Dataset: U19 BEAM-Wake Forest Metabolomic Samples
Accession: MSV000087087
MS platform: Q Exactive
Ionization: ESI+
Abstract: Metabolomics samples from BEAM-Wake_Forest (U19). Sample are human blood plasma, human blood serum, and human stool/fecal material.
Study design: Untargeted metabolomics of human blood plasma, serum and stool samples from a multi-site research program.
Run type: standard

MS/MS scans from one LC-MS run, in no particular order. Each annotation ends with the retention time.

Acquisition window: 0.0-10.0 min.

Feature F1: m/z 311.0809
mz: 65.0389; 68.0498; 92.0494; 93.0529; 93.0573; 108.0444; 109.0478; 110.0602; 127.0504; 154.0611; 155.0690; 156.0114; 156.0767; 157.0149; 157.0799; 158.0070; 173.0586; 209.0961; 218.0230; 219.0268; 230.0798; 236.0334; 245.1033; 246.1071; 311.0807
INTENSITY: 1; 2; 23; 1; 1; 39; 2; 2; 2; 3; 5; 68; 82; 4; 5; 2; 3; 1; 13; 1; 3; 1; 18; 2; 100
ion: C5H5+; -; C6H6N+; -; -; C6H6NO+; -; C6H8NO+; C5H7N2O2+ (loss of C7H8N2O2S); C6H8N3O2+ (loss of C6H7NO2S); -; C6H6NO2S+ (loss of C6H9N3O2); C6H10N3O2+ (loss of C6H5NO2S); -; -; -; -; -; C6H8N3O4S+ (loss of C6H7N); -; -; -; C12H13N4O2+ (loss of H2O2S); -; C12H15N4O4S+ precursor
Call: Level 2: Sulfadimethoxine | C12H14N4O4S | [M+H]+ | COc1cc(NS(=O)(=O)c2ccc(N)cc2)nc(OC)n1 Alternative with the same formula: Sulfadoxine (COc1ncnc(NS(=O)(=O)c2ccc(N)cc2)c1OC). tR 3.4 min.

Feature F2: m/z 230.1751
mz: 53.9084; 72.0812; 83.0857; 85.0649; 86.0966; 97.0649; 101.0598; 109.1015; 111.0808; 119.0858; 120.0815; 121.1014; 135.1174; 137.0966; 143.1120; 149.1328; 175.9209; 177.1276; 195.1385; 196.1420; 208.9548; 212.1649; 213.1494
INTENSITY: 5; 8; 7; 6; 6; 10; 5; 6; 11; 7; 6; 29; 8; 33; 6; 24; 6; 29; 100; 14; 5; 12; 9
ion: -; -; C6H11+ (loss of C6H13NO3); C5H9O+ (loss of C7H15NO2); -; C6H9O+ (loss of C6H15NO2); C5H9O2+ (loss of C7H15NO); C8H13+ (loss of C4H11NO3); C7H11O+ (loss of C5H13NO2); C9H11+ (loss of C3H13NO3); -; C9H13+ (loss of C3H11NO3); C10H15+ (loss of C2H9NO3); C9H13O+ (loss of C3H11NO2); -; C11H17+ (loss of CH7NO3); -; C12H17O+ (loss of 2 H2O + NH3); C12H19O2+ (loss of H2O + NH3); -; -; C12H22NO2+ (loss of H2O); C12H21O3+ (loss of NH3)
Call: Ion C12H24NO3+, likely [M+NH4]+ of C12H20O3; structure open. Estimated probability 0.93. tR 3.6 min.

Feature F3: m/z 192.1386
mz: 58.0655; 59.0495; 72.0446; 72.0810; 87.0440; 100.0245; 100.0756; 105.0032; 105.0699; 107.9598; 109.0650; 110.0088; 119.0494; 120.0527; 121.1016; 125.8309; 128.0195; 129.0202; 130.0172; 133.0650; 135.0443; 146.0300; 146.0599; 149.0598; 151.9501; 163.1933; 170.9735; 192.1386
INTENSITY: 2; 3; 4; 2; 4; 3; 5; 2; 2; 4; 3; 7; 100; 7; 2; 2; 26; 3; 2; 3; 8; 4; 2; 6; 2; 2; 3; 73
ion: -; -; -; -; -; -; C5H10NO+ (loss of C7H8); -; -; -; -; -; C8H7O+ (loss of C4H11N); -; -; -; -; -; -; -; -; -; -; -; -; -; -; C12H18NO+ precursor
Call: Composition C12H18NO+; not identified further. Estimated probability 1.00. tR 4.0 min.

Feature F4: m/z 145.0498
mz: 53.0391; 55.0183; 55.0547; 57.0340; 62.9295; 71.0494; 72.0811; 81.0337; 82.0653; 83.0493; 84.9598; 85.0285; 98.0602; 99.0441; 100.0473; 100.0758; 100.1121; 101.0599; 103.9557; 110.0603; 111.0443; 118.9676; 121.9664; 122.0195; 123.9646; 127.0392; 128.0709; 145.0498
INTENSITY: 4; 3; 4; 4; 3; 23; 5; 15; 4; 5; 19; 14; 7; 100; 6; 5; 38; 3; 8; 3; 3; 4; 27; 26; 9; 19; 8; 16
ion: -; -; C4H7+ (loss of C2H2O4); -; -; C4H7O+ (loss of C2H2O3); -; C5H5O+ (loss of CH2O2 + H2O); -; C5H7O+ (loss of CH2O3); -; C4H5O2+ (loss of C2H4O2); -; C5H7O2+ (loss of CH2O2); -; -; -; -; -; -; -; -; -; -; -; C6H7O3+ (loss of H2O); -; C6H9O4+ precursor
Call: Composition C6H9O4+; not identified further. Estimated probability 1.00. tR 2.3 min.

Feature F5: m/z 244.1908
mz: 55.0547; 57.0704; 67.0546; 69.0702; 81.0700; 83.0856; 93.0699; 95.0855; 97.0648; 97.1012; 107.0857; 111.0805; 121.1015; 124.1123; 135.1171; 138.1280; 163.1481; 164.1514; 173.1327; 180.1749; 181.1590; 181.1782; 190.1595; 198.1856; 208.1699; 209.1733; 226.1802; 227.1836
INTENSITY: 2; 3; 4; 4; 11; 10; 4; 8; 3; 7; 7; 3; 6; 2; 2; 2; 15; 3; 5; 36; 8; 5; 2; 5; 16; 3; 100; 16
ion: -; -; -; -; C6H9+ (loss of C7H17NO3); C6H11+ (loss of C7H15NO3); C7H9+ (loss of C6H17NO3); C7H11+ (loss of C6H15NO3); -; C7H13+ (loss of C6H13NO3); C8H11+ (loss of C5H15NO3); -; C9H13+ (loss of C4H13NO3); -; -; -; C12H19+ (loss of CH7NO3); -; C13H17+ (loss of H9NO3); C12H22N+ (loss of CH2O2 + H2O); C12H21O+ (loss of CH5NO2); -; -; C12H24NO+ (loss of CH2O2); C13H22NO+ (loss of 2 H2O); -; C13H24NO2+ (loss of H2O); -
Call: Ion C13H26NO3+, likely [M+H]+ of C13H25NO3; structure open. Class: Fatty Acyls. Estimated probability 0.98. tR 3.8 min.
Ranked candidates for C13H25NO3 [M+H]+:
  13-amino-13-oxotridecanoic acid, NC(=O)CCCCCCCCCCCC(=O)O (in silico): 0.21
  something else: 0.79

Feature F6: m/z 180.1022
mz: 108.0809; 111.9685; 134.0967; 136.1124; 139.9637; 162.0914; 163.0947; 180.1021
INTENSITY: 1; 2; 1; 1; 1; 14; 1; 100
ion: C7H10N+ (loss of C3H4O2); -; C9H12N+ (loss of CH2O2); C9H14N+ (loss of CO2); -; C10H12NO+ (loss of H2O); -; C10H14NO2+ precursor
Call: Composition C10H14NO2+; not identified further. Estimated probability 1.00. tR 2.7 min.

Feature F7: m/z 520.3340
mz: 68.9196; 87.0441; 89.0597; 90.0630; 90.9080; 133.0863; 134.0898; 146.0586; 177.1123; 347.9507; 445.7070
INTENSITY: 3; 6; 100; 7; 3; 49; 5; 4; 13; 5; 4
ion: -; C4H7O2+; C4H9O2+ (*CCOCCO); -; -; C6H13O3+ (*CCOCCOCCO); -; -; C8H17O4+ (*CCOCCOCCOCCO); -; -
Call: Putatively undecaethylene glycol (C22H46O12, [M+NH4]+): OCCOCCOCCOCCOCCOCCOCCOCCOCCOCCOCCO Regioisomers cannot be ruled out by MS2. tR 2.6 min.

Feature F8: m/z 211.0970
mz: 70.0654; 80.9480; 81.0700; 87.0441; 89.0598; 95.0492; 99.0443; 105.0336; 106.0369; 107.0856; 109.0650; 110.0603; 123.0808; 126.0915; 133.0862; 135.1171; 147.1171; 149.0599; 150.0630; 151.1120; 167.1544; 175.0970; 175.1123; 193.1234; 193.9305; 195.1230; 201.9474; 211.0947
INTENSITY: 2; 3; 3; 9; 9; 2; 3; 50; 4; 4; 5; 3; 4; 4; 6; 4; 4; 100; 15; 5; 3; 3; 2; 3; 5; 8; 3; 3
ion: -; -; -; C4H7O2+ (loss of C7H8O2); C4H9O2+ (loss of C7H6O2); -; -; C7H5O+ (loss of C4H10O3); -; -; C7H9O+ (loss of C4H6O3); -; C8H11O+ (loss of C3H4O3); -; -; -; -; C9H9O2+ (loss of C2H6O2); -; -; -; -; -; -; -; -; -; C11H15O4+ precursor
Call: Ion C11H15O4+, likely [M+H]+ of C11H14O4; structure open. Class: Benzene and substituted derivatives. Estimated probability 0.94. tR 2.8 min.
Ranked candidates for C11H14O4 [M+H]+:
  2-(2-Hydroxyethoxy)ethyl benzoate, O=C(OCCOCCO)c1ccccc1: 0.57
  something else: 0.43

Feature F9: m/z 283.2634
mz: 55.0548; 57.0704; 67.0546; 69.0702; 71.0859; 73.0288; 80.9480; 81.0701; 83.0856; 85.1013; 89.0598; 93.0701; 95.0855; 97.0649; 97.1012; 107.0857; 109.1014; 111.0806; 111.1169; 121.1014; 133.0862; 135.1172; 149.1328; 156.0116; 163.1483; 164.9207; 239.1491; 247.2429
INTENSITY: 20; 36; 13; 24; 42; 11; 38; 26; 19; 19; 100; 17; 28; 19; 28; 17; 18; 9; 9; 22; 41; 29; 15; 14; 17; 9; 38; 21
ion: C4H7+; C4H9+; C5H7+; C5H9+; C5H11+; C3H5O2+; -; C6H9+; C6H11+; C6H13+ (loss of C12H22O2); -; C7H9+ (loss of C11H26O2); C7H11+ (loss of C11H24O2); C6H9O+ (loss of C12H26O); C7H13+ (loss of C11H22O2); C8H11+ (loss of C10H24O2); C8H13+ (loss of C10H22O2); C7H11O+ (loss of C11H24O); C8H15+ (loss of C10H20O2); C9H13+ (loss of C9H22O2); -; C10H15+ (loss of C8H20O2); C11H17+ (loss of C7H18O2); -; -; -; -; C18H31+ (loss of 2 H2O)
Call: Composition C18H35O2+; not identified further. Estimated probability 1.00. tR 3.4 min.

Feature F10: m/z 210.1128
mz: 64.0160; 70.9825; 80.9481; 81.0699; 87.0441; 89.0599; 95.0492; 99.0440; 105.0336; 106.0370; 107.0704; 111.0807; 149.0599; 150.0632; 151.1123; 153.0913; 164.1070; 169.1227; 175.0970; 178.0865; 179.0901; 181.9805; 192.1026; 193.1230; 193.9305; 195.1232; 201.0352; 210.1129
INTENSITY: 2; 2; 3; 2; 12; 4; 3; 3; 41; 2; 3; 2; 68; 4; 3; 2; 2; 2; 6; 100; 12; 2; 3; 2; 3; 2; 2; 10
ion: -; -; -; -; C4H7O2+ (loss of C7H9NO); -; -; -; C7H5O+ (loss of C4H11NO2); -; -; -; C9H9O2+ (loss of C2H7NO); -; -; -; -; -; -; C10H12NO2+ (loss of CH4O); -; -; -; -; -; -; -; C11H16NO3+ precursor
Call: Ion C11H16NO3+, likely [M+H]+ of C11H15NO3; structure open. Estimated probability 0.84. tR 3.0 min.
